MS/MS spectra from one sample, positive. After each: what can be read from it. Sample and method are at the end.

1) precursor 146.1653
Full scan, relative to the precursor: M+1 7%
strong (>30%): 72.081 [C4H10N+]
medium (5-30%): 55.055 [C4H7+] 58.065 [C3H8N+] 61.011 75.092 [C3H11N2+] 82.065 87.027 98.060 101.042 112.112 129.139 [C7H17N2+]
weak (<5%): 65.006 81.033 84.081 129.037 146.166 [precursor]
Interpretation: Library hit: spermidine; C7H19N3; [M+H]+; NCCCCNCCCN. Compound class: Organic nitrogen compounds > Organonitrogen compounds. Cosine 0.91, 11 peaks. tR 6.5 min. Energy setting: 30.

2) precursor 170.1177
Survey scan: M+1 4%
strong (>30%): 55.055 [C4H7+] 83.086 [C6H11+] 97.101 [C7H13+] 107.086 [C8H11+] 124.112 [C8H14N+] 125.096 [C8H13O+] 135.081 [C9H11O+] 142.123 [C8H16NO+] 170.118 [precursor]
medium (5-30%): 67.054 [C5H7+] 69.034 [C4H5O+] 79.054 [C6H7+] 81.070 [C6H9+] 86.060 [C4H8NO+] 93.070 [C7H9+] 100.112 [C6H14N+] 109.101 [C8H13+] 140.090 152.071 152.107 [C9H14NO+] 153.091 [C9H13O2+]
weak (<5%): 57.070 [C4H9+]
Interpretation: Ion formula C9H16NO2+; adduct and structure open. Estimated probability 1.00. tR 6.5 min. Energy setting: 30.

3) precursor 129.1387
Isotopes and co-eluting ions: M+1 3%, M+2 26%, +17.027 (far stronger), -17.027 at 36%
strong (>30%): 112.112 [C7H14N+] 129.139 [precursor]
medium (5-30%): 57.045 [C2H5N2+] 58.065 [C3H8N+] 61.011 83.061 84.081 [C5H10N+] 111.092
weak (<5%): 66.054 84.045
Interpretation: Ion formula C7H17N2+; adduct and structure open. Likely class: Organonitrogen compounds. May be an in-source fragment. Estimated probability 1.00. tR 6.5 min. Energy setting: 30.

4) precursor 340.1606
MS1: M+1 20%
strong (>30%): 85.028 [C4H5O2+] 105.019 [C3H5O4+] 127.039 [C6H7O3+] 145.050 [C6H9O4+] 176.047 [C10H8O3+•]
medium (5-30%): 52.006 87.008 [C3H3O3+] 93.955 97.028 [C5H5O2+] 98.063 109.029 [C6H5O2+] 130.042 [C9H6O+•] 142.862 146.063 180.078 206.058 [C11H10O4+•] 224.069 [C11H12O5+•] 231.050 249.061 295.153
Interpretation: Likely formula C13H22O9 ([M+NH4]+, ion C13H26NO9+). Estimated probability 0.98. tR 6.5 min. Energy setting: 30.
Ranked candidates for C13H22O9 [M+NH4]+: CCCCOC1OC(COC(=O)CC(=O)O)C(O)C(O)C1O (in silico): 8% | CCC(C)OC1OC(COC(=O)CC(=O)O)C(O)C(O)C1O (in silico): 4% | CC(C)COC1OC(COC(=O)CC(=O)O)C(O)C(O)C1O (in silico): 3% | other: 85%

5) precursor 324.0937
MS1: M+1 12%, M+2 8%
strong (>30%): 146.063 [C6H12NOS+]
medium (5-30%): 324.094 [precursor]
Interpretation: Ion formula C12H22NO5S2+; adduct and structure open. Likely class: Organooxygen compounds. Estimated probability 0.97. tR 6.5 min. Energy setting: 30.
Ranked candidates for C12H23NO6S2 [M+H-H2O]+: 4-(methylthio)butyldesulfoglucosinolate, CSCCCCC(=NO)SC1OC(CO)C(O)C(O)C1O: 30% | C[S+]([O-])CCCCC(=N)SC1OC(CO)C(O)C(O)C1O: 5% | other: 65%

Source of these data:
Species: Arabidopsis thaliana
MS platform: Thermo Q Exactive HF hybrid Orbitrap
Sample: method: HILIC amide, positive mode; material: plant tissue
Data set: Arabidopsis Nit1 knockout metabolomics
